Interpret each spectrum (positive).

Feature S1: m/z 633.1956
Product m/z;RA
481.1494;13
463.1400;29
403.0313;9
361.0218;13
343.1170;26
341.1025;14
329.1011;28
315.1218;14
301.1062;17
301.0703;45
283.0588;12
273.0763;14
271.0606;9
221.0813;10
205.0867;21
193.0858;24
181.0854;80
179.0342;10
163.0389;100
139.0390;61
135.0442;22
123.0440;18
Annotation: Ion C34H33O12+, likely [M+H]+ of C34H32O12; structure open. Elutes at 237 s.
Peak assignments: 123.0440 = C7H7O2+; 135.0442 = C8H7O2+; 139.0390 = C7H7O3+; 163.0389 = C9H7O3+; 179.0342 = C9H7O4+; 181.0854 = C10H13O3+; 193.0858 = C11H13O3+; 205.0867 = C12H13O3+; 221.0813 = C12H13O4+; 271.0606 = C15H11O5+; 273.0763 = C15H13O5+; 283.0588 = C16H11O5+; 301.0703 = C16H13O6+; 301.1062 = C17H17O5+; 315.1218 = C18H19O5+; 329.1011 = C18H17O6+; 341.1025 = C19H17O6+; 343.1170 = C19H19O6+; 361.0218 = C16H9O10+; 403.0313 = C18H11O11+; 463.1400 = C26H23O8+; 481.1494 = C26H25O9+

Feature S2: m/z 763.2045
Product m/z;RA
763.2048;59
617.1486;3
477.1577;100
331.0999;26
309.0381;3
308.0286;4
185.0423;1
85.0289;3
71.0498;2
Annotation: [M+Na]+ of C33H40O19: Clitorin, CC1OC(OCC2OC(Oc3c(-c4ccc(O)cc4)oc4cc(O)cc(O)c4c3=O)C(OC3OC(C)C(O)C(O)C3O)C(O)C2O)C(O)C(O)C1O, or an isomer much like it. Elutes at 237 s.
Ranked candidates for C33H40O19 [M+Na]+: Clitorin, CC1OC(OCC2OC(Oc3c(-c4ccc(O)cc4)oc4cc(O)cc(O)c4c3=O)C(OC3OC(C)C(O)C(O)C3O)C(O)C2O)C(O)C(O)C1O 22%; CC1OC(OCC2OC(Oc3c(-c4ccc(O)cc4)oc4cc(O)cc(O)c4c3=O)C(O)C(OC3OC(C)C(O)C(O)C3O)C2O)C(O)C(O)C1O 9%; other 69%
Peak assignments: 331.0999 = C12H20NaO9+; 763.2048 = C33H40NaO19+ (precursor)

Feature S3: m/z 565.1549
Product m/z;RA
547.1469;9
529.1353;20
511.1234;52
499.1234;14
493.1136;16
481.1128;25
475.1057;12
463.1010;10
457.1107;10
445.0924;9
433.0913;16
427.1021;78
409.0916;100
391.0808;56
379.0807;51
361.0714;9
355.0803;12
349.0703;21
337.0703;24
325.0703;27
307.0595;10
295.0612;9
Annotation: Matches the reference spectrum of Isoschaftoside. Formula C26H28O14, ion [M+H]+, structure O=c1cc(-c2ccc(O)cc2)oc2c(C3OC(CO)C(O)C(O)C3O)c(O)c(C3OCC(O)C(O)C3O)c(O)c12. Ambiguous: Schaftoside (O=c1cc(-c2ccc(O)cc2)oc2c(C3OCC(O)C(O)C3O)c(O)c(C3OC(CO)C(O)C(O)C3O)c(O)c12) fits too. Elutes at 238 s.
Peak assignments: 295.0612 = C17H11O5+; 307.0595 = C18H11O5+; 325.0703 = C18H13O6+; 337.0703 = C19H13O6+; 355.0803 = C19H15O7+; 427.1021 = C22H19O9+; 433.0913 = C24H17O8+; 445.0924 = C25H17O8+; 457.1107 = C23H21O10+; 463.1010 = C25H19O9+; 481.1128 = C25H21O10+ (loss of CH8O4); 493.1136 = C26H21O10+ (loss of H8O4); 499.1234 = C25H23O11+ (loss of CH6O3); 511.1234 = C26H23O11+ (loss of 3 H2O); 529.1353 = C26H25O12+ (loss of 2 H2O)

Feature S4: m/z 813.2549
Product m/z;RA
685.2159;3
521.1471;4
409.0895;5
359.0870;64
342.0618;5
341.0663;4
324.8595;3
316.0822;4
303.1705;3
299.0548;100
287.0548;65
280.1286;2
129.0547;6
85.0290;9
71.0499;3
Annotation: Not annotated. Elutes at 238 s.

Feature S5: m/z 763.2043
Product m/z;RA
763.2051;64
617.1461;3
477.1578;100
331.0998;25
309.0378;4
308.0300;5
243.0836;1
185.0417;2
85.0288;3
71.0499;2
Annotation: [M+Na]+ of C33H40O19. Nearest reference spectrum Clitorin, CC1OC(OCC2OC(Oc3c(-c4ccc(O)cc4)oc4cc(O)cc(O)c4c3=O)C(OC3OC(C)C(O)C(O)C3O)C(O)C2O)C(O)C(O)C1O; the fit is partial, so an isomer is as likely. Elutes at 239 s.
Peak assignments: 71.0499 = C4H7O+; 85.0288 = C4H5O2+; 331.0998 = C12H20NaO9+; 763.2051 = C33H40NaO19+ (precursor)

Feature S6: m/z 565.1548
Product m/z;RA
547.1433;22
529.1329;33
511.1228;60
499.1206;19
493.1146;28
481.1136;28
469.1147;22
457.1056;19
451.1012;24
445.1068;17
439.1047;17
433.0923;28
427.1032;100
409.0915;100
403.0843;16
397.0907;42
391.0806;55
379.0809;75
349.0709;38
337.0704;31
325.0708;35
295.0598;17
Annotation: Level 2: Isoschaftoside | C26H28O14 | [M+H]+ | O=c1cc(-c2ccc(O)cc2)oc2c(C3OC(CO)C(O)C(O)C3O)c(O)c(C3OCC(O)C(O)C3O)c(O)c12 Ambiguous: Schaftoside (O=c1cc(-c2ccc(O)cc2)oc2c(C3OCC(O)C(O)C3O)c(O)c(C3OC(CO)C(O)C(O)C3O)c(O)c12) fits too. Class: Phenylpropanoids and polyketides > Flavonoids. Elutes at 239 s.
Peak assignments: 295.0598 = C17H11O5+; 325.0708 = C18H13O6+; 337.0704 = C19H13O6+; 397.0907 = C21H17O8+; 427.1032 = C22H19O9+; 433.0923 = C24H17O8+; 439.1047 = C23H19O9+; 451.1012 = C24H19O9+; 469.1147 = C24H21O10+ (loss of C2H8O4); 481.1136 = C25H21O10+ (loss of CH8O4); 493.1146 = C26H21O10+ (loss of H8O4); 499.1206 = C25H23O11+ (loss of CH6O3); 511.1228 = C26H23O11+ (loss of 3 H2O); 529.1329 = C26H25O12+ (loss of 2 H2O)

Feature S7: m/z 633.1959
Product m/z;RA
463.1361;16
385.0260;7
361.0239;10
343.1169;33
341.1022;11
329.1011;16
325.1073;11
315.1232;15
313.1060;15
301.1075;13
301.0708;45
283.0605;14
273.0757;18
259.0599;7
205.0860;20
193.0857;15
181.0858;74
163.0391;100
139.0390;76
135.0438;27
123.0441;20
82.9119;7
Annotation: Ion C34H33O12+, likely [M+H]+ of C34H32O12; structure open. Elutes at 240 s.
Peak assignments: 123.0441 = C7H7O2+; 135.0438 = C8H7O2+; 139.0390 = C7H7O3+; 163.0391 = C9H7O3+; 181.0858 = C10H13O3+; 193.0857 = C11H13O3+; 205.0860 = C12H13O3+; 259.0599 = C14H11O5+; 273.0757 = C15H13O5+; 283.0605 = C16H11O5+; 301.0708 = C16H13O6+; 301.1075 = C17H17O5+; 313.1060 = C18H17O5+; 315.1232 = C18H19O5+; 325.1073 = C19H17O5+; 329.1011 = C18H17O6+; 341.1022 = C19H17O6+; 343.1169 = C19H19O6+; 463.1361 = C26H23O8+

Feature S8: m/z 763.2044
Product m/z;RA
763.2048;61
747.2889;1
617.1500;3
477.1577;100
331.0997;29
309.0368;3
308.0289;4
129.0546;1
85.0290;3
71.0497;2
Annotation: C33H40O19, [M+Na]+: Clitorin or an isomer (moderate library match). CC1OC(OCC2OC(Oc3c(-c4ccc(O)cc4)oc4cc(O)cc(O)c4c3=O)C(OC3OC(C)C(O)C(O)C3O)C(O)C2O)C(O)C(O)C1O. Elutes at 240 s.
Peak assignments: 71.0497 = C4H7O+; 85.0290 = C4H5O2+; 129.0546 = C6H9O3+; 331.0997 = C12H20NaO9+; 763.2048 = C33H40NaO19+ (precursor)

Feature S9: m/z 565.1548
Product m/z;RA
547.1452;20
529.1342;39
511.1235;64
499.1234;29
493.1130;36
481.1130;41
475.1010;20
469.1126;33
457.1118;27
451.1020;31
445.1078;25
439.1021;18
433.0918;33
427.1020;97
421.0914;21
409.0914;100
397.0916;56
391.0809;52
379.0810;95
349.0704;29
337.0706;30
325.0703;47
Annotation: Neutral formula C26H28O14 ([M+H]+); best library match Isoschaftoside, SMILES O=c1cc(-c2ccc(O)cc2)oc2c(C3OC(CO)C(O)C(O)C3O)c(O)c(C3OCC(O)C(O)C3O)c(O)c12. The isomer Schaftoside (O=c1cc(-c2ccc(O)cc2)oc2c(C3OCC(O)C(O)C3O)c(O)c(C3OC(CO)C(O)C(O)C3O)c(O)c12) fits about as well. Elutes at 240 s.
Peak assignments: 325.0703 = C18H13O6+; 337.0706 = C19H13O6+; 397.0916 = C21H17O8+; 421.0914 = C23H17O8+; 427.1020 = C22H19O9+; 433.0918 = C24H17O8+; 439.1021 = C23H19O9+; 451.1020 = C24H19O9+; 457.1118 = C23H21O10+; 469.1126 = C24H21O10+ (loss of C2H8O4); 475.1010 = C26H19O9+ (loss of H10O5); 481.1130 = C25H21O10+ (loss of CH8O4); 493.1130 = C26H21O10+ (loss of H8O4); 499.1234 = C25H23O11+ (loss of CH6O3); 511.1235 = C26H23O11+ (loss of 3 H2O); 529.1342 = C26H25O12+ (loss of 2 H2O)

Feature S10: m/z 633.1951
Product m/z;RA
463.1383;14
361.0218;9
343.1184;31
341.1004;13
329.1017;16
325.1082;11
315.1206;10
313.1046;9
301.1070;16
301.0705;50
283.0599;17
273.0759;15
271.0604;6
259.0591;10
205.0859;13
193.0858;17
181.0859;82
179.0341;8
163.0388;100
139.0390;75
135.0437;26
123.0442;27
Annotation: Ion C34H33O12+, likely [M+H]+ of C34H32O12; structure open. Elutes at 241 s.
Peak assignments: 123.0442 = C7H7O2+; 135.0437 = C8H7O2+; 139.0390 = C7H7O3+; 163.0388 = C9H7O3+; 179.0341 = C9H7O4+; 181.0859 = C10H13O3+; 193.0858 = C11H13O3+; 205.0859 = C12H13O3+; 259.0591 = C14H11O5+; 271.0604 = C15H11O5+; 273.0759 = C15H13O5+; 283.0599 = C16H11O5+; 301.0705 = C16H13O6+; 301.1070 = C17H17O5+; 315.1206 = C18H19O5+; 325.1082 = C19H17O5+; 329.1017 = C18H17O6+; 341.1004 = C19H17O6+; 343.1184 = C19H19O6+; 361.0218 = C16H9O10+; 463.1383 = C26H23O8+

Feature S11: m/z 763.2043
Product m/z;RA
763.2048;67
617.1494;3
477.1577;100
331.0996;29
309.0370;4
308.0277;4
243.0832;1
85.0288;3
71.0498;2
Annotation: [M+Na]+ of C33H40O19: Clitorin, CC1OC(OCC2OC(Oc3c(-c4ccc(O)cc4)oc4cc(O)cc(O)c4c3=O)C(OC3OC(C)C(O)C(O)C3O)C(O)C2O)C(O)C(O)C1O, or an isomer much like it. Class: Flavonoids. Elutes at 241 s.
Ranked candidates for C33H40O19 [M+Na]+: Clitorin, CC1OC(OCC2OC(Oc3c(-c4ccc(O)cc4)oc4cc(O)cc(O)c4c3=O)C(OC3OC(C)C(O)C(O)C3O)C(O)C2O)C(O)C(O)C1O 22%; CC1OC(OCC2OC(Oc3c(-c4ccc(O)cc4)oc4cc(O)cc(O)c4c3=O)C(O)C(OC3OC(C)C(O)C(O)C3O)C2O)C(O)C(O)C1O 9%; other 69%
Peak assignments: 331.0996 = C12H20NaO9+; 763.2048 = C33H40NaO19+ (precursor)

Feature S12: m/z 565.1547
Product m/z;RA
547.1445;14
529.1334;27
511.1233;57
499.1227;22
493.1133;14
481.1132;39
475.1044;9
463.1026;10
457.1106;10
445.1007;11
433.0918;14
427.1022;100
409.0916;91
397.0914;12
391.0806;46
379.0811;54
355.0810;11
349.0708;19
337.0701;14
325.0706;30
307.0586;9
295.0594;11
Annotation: Neutral formula C26H28O14 ([M+H]+); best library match Isoschaftoside, SMILES O=c1cc(-c2ccc(O)cc2)oc2c(C3OC(CO)C(O)C(O)C3O)c(O)c(C3OCC(O)C(O)C3O)c(O)c12. The spectrum does not separate it from Schaftoside (O=c1cc(-c2ccc(O)cc2)oc2c(C3OCC(O)C(O)C3O)c(O)c(C3OC(CO)C(O)C(O)C3O)c(O)c12). (Flavonoids). Elutes at 243 s.
Peak assignments: 295.0594 = C17H11O5+; 307.0586 = C18H11O5+; 325.0706 = C18H13O6+; 337.0701 = C19H13O6+; 355.0810 = C19H15O7+; 397.0914 = C21H17O8+; 427.1022 = C22H19O9+; 433.0918 = C24H17O8+; 445.1007 = C18H21O13+; 457.1106 = C23H21O10+; 463.1026 = C25H19O9+; 475.1044 = C26H19O9+ (loss of H10O5); 481.1132 = C25H21O10+ (loss of CH8O4); 493.1133 = C26H21O10+ (loss of H8O4); 499.1227 = C25H23O11+ (loss of CH6O3); 511.1233 = C26H23O11+ (loss of 3 H2O); 529.1334 = C26H25O12+ (loss of 2 H2O)

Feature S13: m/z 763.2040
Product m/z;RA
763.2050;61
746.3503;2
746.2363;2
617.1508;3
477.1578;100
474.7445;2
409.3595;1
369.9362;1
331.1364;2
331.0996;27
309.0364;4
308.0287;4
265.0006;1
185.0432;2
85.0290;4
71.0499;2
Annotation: [M+Na]+ of C33H40O19: Clitorin, CC1OC(OCC2OC(Oc3c(-c4ccc(O)cc4)oc4cc(O)cc(O)c4c3=O)C(OC3OC(C)C(O)C(O)C3O)C(O)C2O)C(O)C(O)C1O, or an isomer much like it. Elutes at 245 s.
Ranked candidates for C33H40O19 [M+Na]+: Clitorin, CC1OC(OCC2OC(Oc3c(-c4ccc(O)cc4)oc4cc(O)cc(O)c4c3=O)C(OC3OC(C)C(O)C(O)C3O)C(O)C2O)C(O)C(O)C1O 22%; CC1OC(OCC2OC(Oc3c(-c4ccc(O)cc4)oc4cc(O)cc(O)c4c3=O)C(O)C(OC3OC(C)C(O)C(O)C3O)C2O)C(O)C(O)C1O 9%; other 69%
Peak assignments: 309.0364 = C15H10NaO6+; 331.0996 = C12H20NaO9+; 763.2050 = C33H40NaO19+ (precursor)

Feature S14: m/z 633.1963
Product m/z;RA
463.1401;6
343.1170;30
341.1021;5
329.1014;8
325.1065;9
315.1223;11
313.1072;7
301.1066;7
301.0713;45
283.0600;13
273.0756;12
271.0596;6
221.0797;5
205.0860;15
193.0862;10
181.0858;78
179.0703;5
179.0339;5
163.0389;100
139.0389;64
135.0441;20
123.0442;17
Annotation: Ion C34H33O12+, likely [M+H]+ of C34H32O12; structure open. Elutes at 245 s.
Peak assignments: 123.0442 = C7H7O2+; 135.0441 = C8H7O2+; 139.0389 = C7H7O3+; 163.0389 = C9H7O3+; 179.0339 = C9H7O4+; 179.0703 = C10H11O3+; 181.0858 = C10H13O3+; 193.0862 = C11H13O3+; 205.0860 = C12H13O3+; 221.0797 = C12H13O4+; 271.0596 = C15H11O5+; 273.0756 = C15H13O5+; 283.0600 = C16H11O5+; 301.0713 = C16H13O6+; 301.1066 = C17H17O5+; 313.1072 = C18H17O5+; 315.1223 = C18H19O5+; 325.1065 = C19H17O5+; 329.1014 = C18H17O6+; 341.1021 = C19H17O6+; 343.1170 = C19H19O6+; 463.1401 = C26H23O8+

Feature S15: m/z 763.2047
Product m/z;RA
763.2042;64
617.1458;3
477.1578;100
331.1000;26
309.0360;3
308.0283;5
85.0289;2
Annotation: [M+Na]+ of C33H40O19: Clitorin, CC1OC(OCC2OC(Oc3c(-c4ccc(O)cc4)oc4cc(O)cc(O)c4c3=O)C(OC3OC(C)C(O)C(O)C3O)C(O)C2O)C(O)C(O)C1O, or an isomer much like it. Class: Flavonoids. Elutes at 246 s.
Ranked candidates for C33H40O19 [M+Na]+: Clitorin, CC1OC(OCC2OC(Oc3c(-c4ccc(O)cc4)oc4cc(O)cc(O)c4c3=O)C(OC3OC(C)C(O)C(O)C3O)C(O)C2O)C(O)C(O)C1O 22%; CC1OC(OCC2OC(Oc3c(-c4ccc(O)cc4)oc4cc(O)cc(O)c4c3=O)C(O)C(OC3OC(C)C(O)C(O)C3O)C2O)C(O)C(O)C1O 9%; other 69%

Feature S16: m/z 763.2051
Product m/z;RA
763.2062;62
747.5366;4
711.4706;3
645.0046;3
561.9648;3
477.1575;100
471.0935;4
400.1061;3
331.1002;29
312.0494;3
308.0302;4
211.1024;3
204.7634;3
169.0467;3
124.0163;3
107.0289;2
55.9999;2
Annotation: [M+Na]+ of C33H40O19: Clitorin, CC1OC(OCC2OC(Oc3c(-c4ccc(O)cc4)oc4cc(O)cc(O)c4c3=O)C(OC3OC(C)C(O)C(O)C3O)C(O)C2O)C(O)C(O)C1O, or an isomer much like it. Class: Flavonoids. Elutes at 247 s.
Ranked candidates for C33H40O19 [M+Na]+: Clitorin, CC1OC(OCC2OC(Oc3c(-c4ccc(O)cc4)oc4cc(O)cc(O)c4c3=O)C(OC3OC(C)C(O)C(O)C3O)C(O)C2O)C(O)C(O)C1O 21%; CC1OC(OCC2OC(Oc3c(-c4ccc(O)cc4)oc4cc(O)cc(O)c4c3=O)C(O)C(OC3OC(C)C(O)C(O)C3O)C2O)C(O)C(O)C1O 9%; other 70%

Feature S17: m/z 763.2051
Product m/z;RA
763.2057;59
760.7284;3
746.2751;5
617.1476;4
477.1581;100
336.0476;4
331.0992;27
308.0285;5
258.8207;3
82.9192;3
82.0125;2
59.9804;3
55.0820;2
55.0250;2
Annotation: [M+Na]+ of C33H40O19: Clitorin, CC1OC(OCC2OC(Oc3c(-c4ccc(O)cc4)oc4cc(O)cc(O)c4c3=O)C(OC3OC(C)C(O)C(O)C3O)C(O)C2O)C(O)C(O)C1O, or an isomer much like it. Class: Flavonoids. Elutes at 248 s.
Ranked candidates for C33H40O19 [M+Na]+: Clitorin, CC1OC(OCC2OC(Oc3c(-c4ccc(O)cc4)oc4cc(O)cc(O)c4c3=O)C(OC3OC(C)C(O)C(O)C3O)C(O)C2O)C(O)C(O)C1O 21%; CC1OC(OCC2OC(Oc3c(-c4ccc(O)cc4)oc4cc(O)cc(O)c4c3=O)C(O)C(OC3OC(C)C(O)C(O)C3O)C2O)C(O)C(O)C1O 9%; other 70%
Peak assignments: 331.0992 = C12H20NaO9+; 763.2057 = C33H40NaO19+ (precursor)

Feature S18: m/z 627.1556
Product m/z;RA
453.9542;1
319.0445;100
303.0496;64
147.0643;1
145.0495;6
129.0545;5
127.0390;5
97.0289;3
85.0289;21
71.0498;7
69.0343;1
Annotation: Ion formula C27H31O17+; adduct and structure open. Class: Flavonoids. Elutes at 249 s.
Peak assignments: 71.0498 = C4H7O+; 85.0289 = C4H5O2+; 127.0390 = C6H7O3+; 129.0545 = C6H9O3+; 145.0495 = C6H9O4+; 303.0496 = C15H11O7+; 319.0445 = C15H11O8+

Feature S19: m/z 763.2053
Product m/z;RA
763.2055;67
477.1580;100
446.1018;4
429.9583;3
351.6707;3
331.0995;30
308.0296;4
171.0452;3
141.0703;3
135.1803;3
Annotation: [M+Na]+ of C33H40O19: Clitorin, CC1OC(OCC2OC(Oc3c(-c4ccc(O)cc4)oc4cc(O)cc(O)c4c3=O)C(OC3OC(C)C(O)C(O)C3O)C(O)C2O)C(O)C(O)C1O, or an isomer much like it. Class: Flavonoids. Elutes at 249 s.
Ranked candidates for C33H40O19 [M+Na]+: Clitorin, CC1OC(OCC2OC(Oc3c(-c4ccc(O)cc4)oc4cc(O)cc(O)c4c3=O)C(OC3OC(C)C(O)C(O)C3O)C(O)C2O)C(O)C(O)C1O 21%; CC1OC(OCC2OC(Oc3c(-c4ccc(O)cc4)oc4cc(O)cc(O)c4c3=O)C(O)C(OC3OC(C)C(O)C(O)C3O)C2O)C(O)C(O)C1O 9%; other 70%
Peak assignments: 331.0995 = C12H20NaO9+; 763.2055 = C33H40NaO19+ (precursor)

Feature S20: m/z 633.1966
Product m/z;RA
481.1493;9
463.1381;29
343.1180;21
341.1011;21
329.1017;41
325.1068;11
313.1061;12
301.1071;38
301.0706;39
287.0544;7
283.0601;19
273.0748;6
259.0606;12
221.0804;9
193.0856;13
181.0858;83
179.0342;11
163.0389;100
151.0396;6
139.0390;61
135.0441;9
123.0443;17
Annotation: Ion C34H33O12+, likely [M+H]+ of C34H32O12; structure open. Elutes at 251 s.
Peak assignments: 123.0443 = C7H7O2+; 135.0441 = C8H7O2+; 139.0390 = C7H7O3+; 151.0396 = C8H7O3+; 163.0389 = C9H7O3+; 179.0342 = C9H7O4+; 181.0858 = C10H13O3+; 193.0856 = C11H13O3+; 221.0804 = C12H13O4+; 259.0606 = C14H11O5+; 273.0748 = C15H13O5+; 283.0601 = C16H11O5+; 287.0544 = C15H11O6+; 301.0706 = C16H13O6+; 301.1071 = C17H17O5+; 313.1061 = C18H17O5+; 325.1068 = C19H17O5+; 329.1017 = C18H17O6+; 341.1011 = C19H17O6+; 343.1180 = C19H19O6+; 463.1381 = C26H23O8+; 481.1493 = C26H25O9+

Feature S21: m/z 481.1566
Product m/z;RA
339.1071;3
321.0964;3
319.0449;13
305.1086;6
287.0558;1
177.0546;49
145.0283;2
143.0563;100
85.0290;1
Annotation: Ion C20H25N4O10+, likely [M+H]+ of C20H24N4O10; structure open. Class: Organooxygen compounds. Elutes at 251 s.
Peak assignments: 143.0563 = C4H7N4O2+; 177.0546 = C10H9O3+; 305.1086 = C10H17N4O7+; 319.0449 = C15H11O8+

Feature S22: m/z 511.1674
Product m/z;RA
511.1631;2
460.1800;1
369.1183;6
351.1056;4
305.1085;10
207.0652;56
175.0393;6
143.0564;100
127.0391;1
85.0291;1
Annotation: No confident match or formula. Elutes at 251 s.

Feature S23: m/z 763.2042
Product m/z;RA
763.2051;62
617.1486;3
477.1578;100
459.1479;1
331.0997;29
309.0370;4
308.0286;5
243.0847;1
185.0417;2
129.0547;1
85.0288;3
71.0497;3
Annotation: [M+Na]+ of C33H40O19: Clitorin, CC1OC(OCC2OC(Oc3c(-c4ccc(O)cc4)oc4cc(O)cc(O)c4c3=O)C(OC3OC(C)C(O)C(O)C3O)C(O)C2O)C(O)C(O)C1O, or an isomer much like it. Class: Flavonoids. Elutes at 252 s.
Ranked candidates for C33H40O19 [M+Na]+: Clitorin, CC1OC(OCC2OC(Oc3c(-c4ccc(O)cc4)oc4cc(O)cc(O)c4c3=O)C(OC3OC(C)C(O)C(O)C3O)C(O)C2O)C(O)C(O)C1O 22%; CC1OC(OCC2OC(Oc3c(-c4ccc(O)cc4)oc4cc(O)cc(O)c4c3=O)C(O)C(OC3OC(C)C(O)C(O)C3O)C2O)C(O)C(O)C1O 9%; other 69%
Peak assignments: 331.0997 = C12H20NaO9+; 763.2051 = C33H40NaO19+ (precursor)

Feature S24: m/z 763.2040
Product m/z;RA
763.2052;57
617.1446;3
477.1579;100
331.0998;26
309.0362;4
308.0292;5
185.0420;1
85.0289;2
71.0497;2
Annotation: Tentative: Clitorin (C33H40O19, [M+Na]+), CC1OC(OCC2OC(Oc3c(-c4ccc(O)cc4)oc4cc(O)cc(O)c4c3=O)C(OC3OC(C)C(O)C(O)C3O)C(O)C2O)C(O)C(O)C1O, or a close isomer. Compound class: Phenylpropanoids and polyketides > Flavonoids. Elutes at 253 s.
Peak assignments: 71.0497 = C4H7O+; 85.0289 = C4H5O2+; 331.0998 = C12H20NaO9+; 763.2052 = C33H40NaO19+ (precursor)

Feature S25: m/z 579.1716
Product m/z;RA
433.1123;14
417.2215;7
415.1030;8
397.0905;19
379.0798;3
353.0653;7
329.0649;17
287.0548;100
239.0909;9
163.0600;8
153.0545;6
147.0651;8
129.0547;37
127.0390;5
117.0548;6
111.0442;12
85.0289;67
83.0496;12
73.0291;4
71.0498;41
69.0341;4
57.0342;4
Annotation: Tentative: Kaempferitrin (C27H30O14, [M+H]+), CC1OC(Oc2cc(O)c3c(=O)c(OC4OC(C)C(O)C(O)C4O)c(-c4ccc(O)cc4)oc3c2)C(O)C(O)C1O, or a close isomer. Class: Phenylpropanoids and polyketides > Flavonoids. Elutes at 253 s.
Peak assignments: 57.0342 = C3H5O+; 71.0498 = C4H7O+; 85.0289 = C4H5O2+; 129.0547 = C6H9O3+; 147.0651 = C6H11O4+; 287.0548 = C15H11O6+; 433.1123 = C21H21O10+

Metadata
Source: Wisteria frutescens
Instrument: Orbitrap Fusion
Sample: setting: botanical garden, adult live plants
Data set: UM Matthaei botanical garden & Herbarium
Keywords: Plant peptides
Repository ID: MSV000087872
